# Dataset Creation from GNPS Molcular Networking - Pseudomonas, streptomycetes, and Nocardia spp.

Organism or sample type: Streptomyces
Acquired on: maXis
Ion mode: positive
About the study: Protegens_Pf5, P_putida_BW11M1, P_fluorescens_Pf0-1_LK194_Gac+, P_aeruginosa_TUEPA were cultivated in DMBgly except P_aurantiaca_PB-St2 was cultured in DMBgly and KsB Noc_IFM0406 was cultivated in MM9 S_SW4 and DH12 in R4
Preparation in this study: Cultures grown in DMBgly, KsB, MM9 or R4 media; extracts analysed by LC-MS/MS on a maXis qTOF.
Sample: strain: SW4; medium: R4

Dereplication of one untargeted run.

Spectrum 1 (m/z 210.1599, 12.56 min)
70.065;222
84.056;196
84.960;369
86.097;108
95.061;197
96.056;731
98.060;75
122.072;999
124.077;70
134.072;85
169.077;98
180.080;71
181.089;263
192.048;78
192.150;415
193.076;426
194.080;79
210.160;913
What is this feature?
Likely formula C11H19N3O ([M+H]+, ion C11H20N3O+).
Ranked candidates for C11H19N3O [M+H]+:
Strepimidazole B, CCCCCCCC(=O)c1cnc(N)[nH]1 0.06
Strepimidazole A, CC(C)CCCCC(=O)c1cnc(N)[nH]1 0.03
CCCCCCCC(=O)c1[nH]cnc1N (in silico) 0.03
not listed 0.88
Peak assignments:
210.160 precursor
192.150 C11H18N3+ (loss of H2O)
122.072 C6H8N3+ (loss of C5H12O)
96.056 C4H6N3+
95.061 C5H7N2+
86.097 C5H12N+
84.056 C3H6N3+
70.065 C4H8N+

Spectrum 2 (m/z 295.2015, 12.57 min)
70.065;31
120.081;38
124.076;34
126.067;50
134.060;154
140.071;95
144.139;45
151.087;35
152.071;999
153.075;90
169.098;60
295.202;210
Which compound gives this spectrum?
Likely formula C16H26N2O3 ([M+H]+, ion C16H27N2O3+).
Ranked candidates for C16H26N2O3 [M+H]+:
CCCCCCCC(=O)NCc1c(CO)cnc(C)c1O (in silico) 0.12
not listed 0.88
Peak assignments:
295.202 precursor
169.098 C8H13N2O2+
152.071 C8H10NO2+
144.139 C8H18NO+
140.071 C7H10NO2+
134.060 C8H8NO+

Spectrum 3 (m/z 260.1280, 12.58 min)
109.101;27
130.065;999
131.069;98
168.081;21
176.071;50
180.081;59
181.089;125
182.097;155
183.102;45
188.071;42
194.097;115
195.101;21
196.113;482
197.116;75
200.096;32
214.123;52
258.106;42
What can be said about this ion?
Likely formula C15H17NO3 ([M+H]+, ion C15H18NO3+). Likely class: Indoles and derivatives.
Peak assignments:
214.123 C14H16NO+ (loss of CH2O2)
196.113 C14H14N+ (loss of CH2O2 + H2O)
194.097 C14H12N+ (loss of CH6O3)
188.071 C11H10NO2+ (loss of C4H8O)
182.097 C13H12N+ (loss of C2H6O3)
181.089 C13H11N+•
180.081 C13H10N+ (loss of C2H8O3)
176.071 C10H10NO2+ (loss of C5H8O)
130.065 C9H8N+

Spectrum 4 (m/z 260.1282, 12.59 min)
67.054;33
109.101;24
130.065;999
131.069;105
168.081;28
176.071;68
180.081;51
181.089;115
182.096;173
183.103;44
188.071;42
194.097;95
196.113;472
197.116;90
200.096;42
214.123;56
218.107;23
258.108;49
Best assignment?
Likely formula C15H17NO3 ([M+H]+, ion C15H18NO3+).
Peak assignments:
214.123 C14H16NO+ (loss of CH2O2)
196.113 C14H14N+ (loss of CH2O2 + H2O)
194.097 C14H12N+ (loss of CH6O3)
188.071 C11H10NO2+ (loss of C4H8O)
182.096 C13H12N+ (loss of C2H6O3)
181.089 C13H11N+•
180.081 C13H10N+ (loss of C2H8O3)
176.071 C10H10NO2+ (loss of C5H8O)
130.065 C9H8N+

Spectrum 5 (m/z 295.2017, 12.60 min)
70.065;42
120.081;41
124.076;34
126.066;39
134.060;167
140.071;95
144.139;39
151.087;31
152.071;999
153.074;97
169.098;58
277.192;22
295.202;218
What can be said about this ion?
Likely formula C16H26N2O3 ([M+H]+, ion C16H27N2O3+). Likely class: Pyridines and derivatives.
Ranked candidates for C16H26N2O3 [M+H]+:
CCCCCCCC(=O)NCc1c(CO)cnc(C)c1O (in silico) 0.12
not listed 0.88
Peak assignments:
295.202 precursor
169.098 C8H13N2O2+
152.071 C8H10NO2+
140.071 C7H10NO2+
134.060 C8H8NO+
120.081 C8H10N+
70.065 C4H8N+

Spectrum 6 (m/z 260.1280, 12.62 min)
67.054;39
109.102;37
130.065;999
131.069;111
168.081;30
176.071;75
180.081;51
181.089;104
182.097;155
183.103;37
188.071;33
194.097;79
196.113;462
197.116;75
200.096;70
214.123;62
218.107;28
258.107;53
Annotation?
Likely formula C15H17NO3 ([M+H]+, ion C15H18NO3+). Likely class: Indoles and derivatives.
Peak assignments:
214.123 C14H16NO+ (loss of CH2O2)
196.113 C14H14N+ (loss of CH2O2 + H2O)
194.097 C14H12N+ (loss of CH6O3)
182.097 C13H12N+ (loss of C2H6O3)
181.089 C13H11N+•
180.081 C13H10N+ (loss of C2H8O3)
176.071 C10H10NO2+ (loss of C5H8O)
130.065 C9H8N+

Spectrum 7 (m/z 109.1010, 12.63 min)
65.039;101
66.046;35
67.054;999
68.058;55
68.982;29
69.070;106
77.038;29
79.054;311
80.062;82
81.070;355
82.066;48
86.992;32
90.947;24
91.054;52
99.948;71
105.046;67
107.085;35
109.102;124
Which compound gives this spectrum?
The ion is C8H13+.
Peak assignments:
109.102 precursor
81.070 C6H9+ (loss of C2H4)
79.054 C6H7+ (loss of C2H6)
69.070 C5H9+ (loss of C3H4)
67.054 C5H7+ (loss of C3H6)
65.039 C5H5+ (loss of C3H8)

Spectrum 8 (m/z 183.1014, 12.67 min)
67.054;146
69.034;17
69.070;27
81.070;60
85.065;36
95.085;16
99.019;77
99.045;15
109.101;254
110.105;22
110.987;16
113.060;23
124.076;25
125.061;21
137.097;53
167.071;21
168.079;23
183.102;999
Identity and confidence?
Likely formula C10H14O3 ([M+H]+, ion C10H15O3+).
Peak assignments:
183.102 precursor
167.071 C9H11O3+ (loss of CH4)
137.097 C9H13O+ (loss of CH2O2)
125.061 C7H9O2+ (loss of C3H6O)
113.060 C6H9O2+ (loss of C4H6O)
109.101 C8H13+ (loss of C2H2O3)
99.045 C5H7O2+ (loss of C5H8O)
95.085 C7H11+ (loss of C3H4O3)
85.065 C5H9O+ (loss of C5H6O2)
81.070 C6H9+
69.070 C5H9+
69.034 C4H5O+
67.054 C5H7+

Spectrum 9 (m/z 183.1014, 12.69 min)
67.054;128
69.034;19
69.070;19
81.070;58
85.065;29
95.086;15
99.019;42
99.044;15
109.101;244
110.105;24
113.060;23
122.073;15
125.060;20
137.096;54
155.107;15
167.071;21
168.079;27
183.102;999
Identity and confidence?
Likely formula C10H14O3 ([M+H]+, ion C10H15O3+).
Peak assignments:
183.102 precursor
168.079 C9H12O3+•
167.071 C9H11O3+ (loss of CH4)
155.107 C9H15O2+ (loss of CO)
137.096 C9H13O+ (loss of CH2O2)
125.060 C7H9O2+ (loss of C3H6O)
113.060 C6H9O2+ (loss of C4H6O)
109.101 C8H13+ (loss of C2H2O3)
99.044 C5H7O2+ (loss of C5H8O)
95.086 C7H11+ (loss of C3H4O3)
85.065 C5H9O+ (loss of C5H6O2)
81.070 C6H9+
69.070 C5H9+
69.034 C4H5O+
67.054 C5H7+

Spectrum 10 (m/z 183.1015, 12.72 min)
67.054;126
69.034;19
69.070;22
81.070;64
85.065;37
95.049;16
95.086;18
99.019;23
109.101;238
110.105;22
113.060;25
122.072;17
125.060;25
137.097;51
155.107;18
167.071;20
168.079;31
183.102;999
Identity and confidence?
Likely formula C10H14O3 ([M+H]+, ion C10H15O3+).
Peak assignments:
183.102 precursor
168.079 C9H12O3+•
167.071 C9H11O3+ (loss of CH4)
155.107 C9H15O2+ (loss of CO)
137.097 C9H13O+ (loss of CH2O2)
125.060 C7H9O2+ (loss of C3H6O)
113.060 C6H9O2+ (loss of C4H6O)
109.101 C8H13+ (loss of C2H2O3)
95.086 C7H11+ (loss of C3H4O3)
95.049 C6H7O+ (loss of C4H8O2)
85.065 C5H9O+ (loss of C5H6O2)
81.070 C6H9+
69.070 C5H9+
69.034 C4H5O+
67.054 C5H7+

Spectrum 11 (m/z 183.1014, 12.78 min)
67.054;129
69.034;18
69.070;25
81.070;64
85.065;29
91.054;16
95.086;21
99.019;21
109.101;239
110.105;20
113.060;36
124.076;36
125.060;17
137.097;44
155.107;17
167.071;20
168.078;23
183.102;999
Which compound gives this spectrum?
Likely formula C10H14O3 ([M+H]+, ion C10H15O3+).
Peak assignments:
183.102 precursor
167.071 C9H11O3+ (loss of CH4)
155.107 C9H15O2+ (loss of CO)
137.097 C9H13O+ (loss of CH2O2)
125.060 C7H9O2+ (loss of C3H6O)
113.060 C6H9O2+ (loss of C4H6O)
109.101 C8H13+ (loss of C2H2O3)
95.086 C7H11+ (loss of C3H4O3)
91.054 C7H7+ (loss of C3H8O3)
85.065 C5H9O+ (loss of C5H6O2)
81.070 C6H9+
69.070 C5H9+
69.034 C4H5O+
67.054 C5H7+

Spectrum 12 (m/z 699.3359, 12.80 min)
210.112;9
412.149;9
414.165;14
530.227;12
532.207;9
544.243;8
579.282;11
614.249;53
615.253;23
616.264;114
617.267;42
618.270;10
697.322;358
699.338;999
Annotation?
Unassigned.

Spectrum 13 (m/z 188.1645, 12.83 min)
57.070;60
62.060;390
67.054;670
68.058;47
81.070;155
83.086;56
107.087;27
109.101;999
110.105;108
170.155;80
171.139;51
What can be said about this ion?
The ion is C10H22NO2+.
Peak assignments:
171.139 C10H19O2+ (loss of NH3)
170.155 C10H20NO+ (loss of H2O)
109.101 C8H13+ (loss of C2H9NO2)
83.086 C6H11+
81.070 C6H9+
67.054 C5H7+
62.060 C2H8NO+
57.070 C4H9+

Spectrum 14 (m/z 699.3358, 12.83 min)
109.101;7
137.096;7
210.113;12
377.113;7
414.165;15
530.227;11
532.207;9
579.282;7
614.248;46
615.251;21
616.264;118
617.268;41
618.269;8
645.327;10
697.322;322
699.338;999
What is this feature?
Not annotated.

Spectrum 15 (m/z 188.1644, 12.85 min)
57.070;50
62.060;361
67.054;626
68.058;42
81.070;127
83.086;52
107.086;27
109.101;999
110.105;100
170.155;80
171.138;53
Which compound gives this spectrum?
The ion is C10H22NO2+.
Peak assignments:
171.138 C10H19O2+ (loss of NH3)
170.155 C10H20NO+ (loss of H2O)
109.101 C8H13+ (loss of C2H9NO2)
83.086 C6H11+
81.070 C6H9+
67.054 C5H7+
62.060 C2H8NO+
57.070 C4H9+

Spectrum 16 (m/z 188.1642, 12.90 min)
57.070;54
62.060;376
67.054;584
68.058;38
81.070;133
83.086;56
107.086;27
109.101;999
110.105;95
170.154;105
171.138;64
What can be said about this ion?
Likely formula C10H21NO2 ([M+H]+, ion C10H22NO2+).
Peak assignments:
171.138 C10H19O2+ (loss of NH3)
170.154 C10H20NO+ (loss of H2O)
109.101 C8H13+ (loss of C2H9NO2)
83.086 C6H11+
81.070 C6H9+
67.054 C5H7+
62.060 C2H8NO+
57.070 C4H9+

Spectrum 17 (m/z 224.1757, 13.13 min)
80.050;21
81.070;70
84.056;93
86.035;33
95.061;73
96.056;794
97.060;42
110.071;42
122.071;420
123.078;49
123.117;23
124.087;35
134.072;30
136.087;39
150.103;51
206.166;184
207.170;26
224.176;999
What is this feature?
Likely formula C12H21N3O ([M+H]+, ion C12H22N3O+).
Peak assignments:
224.176 precursor
206.166 C12H20N3+ (loss of H2O)
150.103 C8H12N3+ (loss of C4H10O)
136.087 C7H10N3+ (loss of C5H12O)
124.087 C6H10N3+
122.071 C6H8N3+
110.071 C5H8N3+
96.056 C4H6N3+
95.061 C5H7N2+
84.056 C3H6N3+
81.070 C6H9+

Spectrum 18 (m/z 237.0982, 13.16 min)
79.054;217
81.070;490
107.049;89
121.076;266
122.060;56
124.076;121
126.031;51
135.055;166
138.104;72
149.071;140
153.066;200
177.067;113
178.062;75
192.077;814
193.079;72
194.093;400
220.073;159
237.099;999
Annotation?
Likely formula C10H12N4O3 ([M+H]+, ion C10H13N4O3+).
Peak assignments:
237.099 precursor
220.073 C10H10N3O3+ (loss of NH3)
194.093 C9H12N3O2+ (loss of HNCO)
192.077 C9H10N3O2+ (loss of CH3NO)
178.062 C8H8N3O2+ (loss of C2H5NO)
177.067 C9H9N2O2+ (loss of CH4N2O)
153.066 C7H9N2O2+ (loss of C3H4N2O)
149.071 C8H9N2O+ (loss of C2H4N2O2)
135.055 C7H7N2O+
126.031 C4H4N3O2+
124.076 C7H10NO+
122.060 C7H8NO+
121.076 C7H9N2+
107.049 C7H7O+
81.070 C6H9+
79.054 C6H7+

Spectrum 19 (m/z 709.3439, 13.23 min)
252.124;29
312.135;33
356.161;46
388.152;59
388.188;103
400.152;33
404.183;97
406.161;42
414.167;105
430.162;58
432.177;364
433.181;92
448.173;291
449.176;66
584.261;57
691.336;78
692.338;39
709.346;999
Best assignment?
Ion C40H48F3N2O6+; neutral C40H47F3N2O6, RDBE 17; structure open.
Peak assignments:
709.346 precursor
691.336 C40H46F3N2O5+ (loss of H2O)
584.261 C33H37F3NO5+
406.161 C25H22F2NO2+

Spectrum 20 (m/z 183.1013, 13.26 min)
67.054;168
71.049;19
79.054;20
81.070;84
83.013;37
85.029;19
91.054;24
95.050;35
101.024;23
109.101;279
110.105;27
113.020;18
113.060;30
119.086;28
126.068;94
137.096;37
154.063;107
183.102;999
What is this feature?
Likely formula C10H14O3 ([M+H]+, ion C10H15O3+).
Peak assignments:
183.102 precursor
154.063 C8H10O3+•
137.096 C9H13O+ (loss of CH2O2)
119.086 C9H11+ (loss of CH2O2 + H2O)
113.060 C6H9O2+ (loss of C4H6O)
109.101 C8H13+ (loss of C2H2O3)
101.024 C4H5O3+ (loss of C6H10)
95.050 C6H7O+ (loss of C4H8O2)
91.054 C7H7+ (loss of C3H8O3)
85.029 C4H5O2+ (loss of C6H10O)
83.013 C4H3O2+
81.070 C6H9+
79.054 C6H7+
71.049 C4H7O+
67.054 C5H7+

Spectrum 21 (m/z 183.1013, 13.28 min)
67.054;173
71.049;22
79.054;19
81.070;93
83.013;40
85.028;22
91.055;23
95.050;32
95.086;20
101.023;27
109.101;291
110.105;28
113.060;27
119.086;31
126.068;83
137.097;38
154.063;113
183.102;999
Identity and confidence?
Likely formula C10H14O3 ([M+H]+, ion C10H15O3+).
Peak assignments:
183.102 precursor
154.063 C8H10O3+•
137.097 C9H13O+ (loss of CH2O2)
119.086 C9H11+ (loss of CH2O2 + H2O)
113.060 C6H9O2+ (loss of C4H6O)
109.101 C8H13+ (loss of C2H2O3)
101.023 C4H5O3+ (loss of C6H10)
95.086 C7H11+ (loss of C3H4O3)
95.050 C6H7O+ (loss of C4H8O2)
91.055 C7H7+ (loss of C3H8O3)
85.028 C4H5O2+ (loss of C6H10O)
83.013 C4H3O2+
81.070 C6H9+
79.054 C6H7+
71.049 C4H7O+
67.054 C5H7+

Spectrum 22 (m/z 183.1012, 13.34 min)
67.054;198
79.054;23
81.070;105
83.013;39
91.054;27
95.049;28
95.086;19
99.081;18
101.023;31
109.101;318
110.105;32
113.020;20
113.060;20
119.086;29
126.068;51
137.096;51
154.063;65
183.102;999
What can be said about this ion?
Likely formula C10H14O3 ([M+H]+, ion C10H15O3+).
Peak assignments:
183.102 precursor
154.063 C8H10O3+•
137.096 C9H13O+ (loss of CH2O2)
119.086 C9H11+ (loss of CH2O2 + H2O)
113.060 C6H9O2+ (loss of C4H6O)
109.101 C8H13+ (loss of C2H2O3)
101.023 C4H5O3+ (loss of C6H10)
99.081 C6H11O+ (loss of C4H4O2)
95.086 C7H11+ (loss of C3H4O3)
95.049 C6H7O+ (loss of C4H8O2)
91.054 C7H7+ (loss of C3H8O3)
83.013 C4H3O2+
81.070 C6H9+
79.054 C6H7+
67.054 C5H7+

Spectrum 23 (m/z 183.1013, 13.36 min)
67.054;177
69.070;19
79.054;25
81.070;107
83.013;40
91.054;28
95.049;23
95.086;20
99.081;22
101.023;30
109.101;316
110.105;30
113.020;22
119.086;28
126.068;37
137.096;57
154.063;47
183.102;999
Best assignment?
Likely formula C10H14O3 ([M+H]+, ion C10H15O3+).
Peak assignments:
183.102 precursor
154.063 C8H10O3+•
137.096 C9H13O+ (loss of CH2O2)
119.086 C9H11+ (loss of CH2O2 + H2O)
109.101 C8H13+ (loss of C2H2O3)
101.023 C4H5O3+ (loss of C6H10)
99.081 C6H11O+ (loss of C4H4O2)
95.086 C7H11+ (loss of C3H4O3)
95.049 C6H7O+ (loss of C4H8O2)
91.054 C7H7+ (loss of C3H8O3)
83.013 C4H3O2+
81.070 C6H9+
79.054 C6H7+
69.070 C5H9+
67.054 C5H7+

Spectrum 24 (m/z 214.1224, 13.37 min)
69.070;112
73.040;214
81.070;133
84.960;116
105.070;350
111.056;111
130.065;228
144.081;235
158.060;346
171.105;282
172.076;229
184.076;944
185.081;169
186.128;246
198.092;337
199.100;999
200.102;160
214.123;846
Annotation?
The ion is best explained as C14H16NO+.
Peak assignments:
214.123 precursor
199.100 C13H13NO+•
198.092 C13H12NO+ (loss of CH4)
186.128 C13H16N+ (loss of CO)
184.076 C12H10NO+ (loss of C2H6)
172.076 C11H10NO+ (loss of C3H6)
171.105 C12H13N+•
158.060 C10H8NO+ (loss of C4H8)
144.081 C10H10N+ (loss of C4H6O)
130.065 C9H8N+ (loss of C5H8O)
105.070 C8H9+
81.070 C6H9+
69.070 C5H9+

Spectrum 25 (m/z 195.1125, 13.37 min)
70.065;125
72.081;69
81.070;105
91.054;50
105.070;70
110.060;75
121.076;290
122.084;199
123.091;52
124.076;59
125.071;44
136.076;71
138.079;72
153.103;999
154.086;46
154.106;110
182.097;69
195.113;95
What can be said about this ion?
Likely formula C10H14N2O2 ([M+H]+, ion C10H15N2O2+).
Peak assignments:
195.113 precursor
154.086 C8H12NO2+ (loss of C2H3N)
153.103 C8H13N2O+ (loss of C2H2O)
136.076 C8H10NO+ (loss of C2H5NO)
125.071 C6H9N2O+ (loss of C4H6O)
124.076 C7H10NO+ (loss of C3H5NO)
122.084 C7H10N2+•
121.076 C7H9N2+ (loss of C3H6O2)
110.060 C6H8NO+ (loss of C4H7NO)
105.070 C8H9+ (loss of C2H6N2O2)
91.054 C7H7+
81.070 C6H9+
72.081 C4H10N+
70.065 C4H8N+

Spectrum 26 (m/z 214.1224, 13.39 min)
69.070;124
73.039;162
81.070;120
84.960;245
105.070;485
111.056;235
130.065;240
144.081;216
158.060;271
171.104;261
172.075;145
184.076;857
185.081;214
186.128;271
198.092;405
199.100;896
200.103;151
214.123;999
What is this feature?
The ion is best explained as C14H16NO+.
Peak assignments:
214.123 precursor
199.100 C13H13NO+•
198.092 C13H12NO+ (loss of CH4)
186.128 C13H16N+ (loss of CO)
184.076 C12H10NO+ (loss of C2H6)
171.104 C12H13N+•
158.060 C10H8NO+ (loss of C4H8)
144.081 C10H10N+ (loss of C4H6O)
130.065 C9H8N+ (loss of C5H8O)
105.070 C8H9+
81.070 C6H9+
69.070 C5H9+

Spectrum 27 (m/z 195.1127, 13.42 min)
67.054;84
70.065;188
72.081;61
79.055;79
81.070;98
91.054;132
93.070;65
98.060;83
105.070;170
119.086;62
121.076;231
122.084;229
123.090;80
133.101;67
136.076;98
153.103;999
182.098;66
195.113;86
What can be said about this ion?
Likely formula C10H14N2O2 ([M+H]+, ion C10H15N2O2+).
Peak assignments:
195.113 precursor
153.103 C8H13N2O+ (loss of C2H2O)
136.076 C8H10NO+ (loss of C2H5NO)
122.084 C7H10N2+•
121.076 C7H9N2+ (loss of C3H6O2)
119.086 C9H11+ (loss of CH4N2O2)
105.070 C8H9+ (loss of C2H6N2O2)
98.060 C5H8NO+ (loss of C5H7NO)
93.070 C7H9+
91.054 C7H7+
81.070 C6H9+
79.055 C6H7+
72.081 C4H10N+
70.065 C4H8N+
67.054 C5H7+

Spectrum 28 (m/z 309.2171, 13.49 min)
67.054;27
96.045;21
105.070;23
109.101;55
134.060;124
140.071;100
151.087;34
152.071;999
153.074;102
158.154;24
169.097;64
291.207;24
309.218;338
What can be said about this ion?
Likely formula C17H28N2O3 ([M+H]+, ion C17H29N2O3+).
Ranked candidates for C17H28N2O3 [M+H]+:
CCCCCCCCC(=O)NCc1c(CO)cnc(C)c1O (in silico) 0.11
not listed 0.89
Peak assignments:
309.218 precursor
169.097 C8H13N2O2+
152.071 C8H10NO2+
140.071 C7H10NO2+
134.060 C8H8NO+
109.101 C8H13+

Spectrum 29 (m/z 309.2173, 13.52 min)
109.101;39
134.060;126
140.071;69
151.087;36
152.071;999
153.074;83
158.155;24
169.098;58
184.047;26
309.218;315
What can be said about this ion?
Likely formula C17H28N2O3 ([M+H]+, ion C17H29N2O3+).
Ranked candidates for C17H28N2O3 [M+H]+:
CCCCCCCCC(=O)NCc1c(CO)cnc(C)c1O (in silico) 0.11
not listed 0.89
Peak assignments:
309.218 precursor
169.098 C8H13N2O2+
152.071 C8H10NO2+
140.071 C7H10NO2+
134.060 C8H8NO+
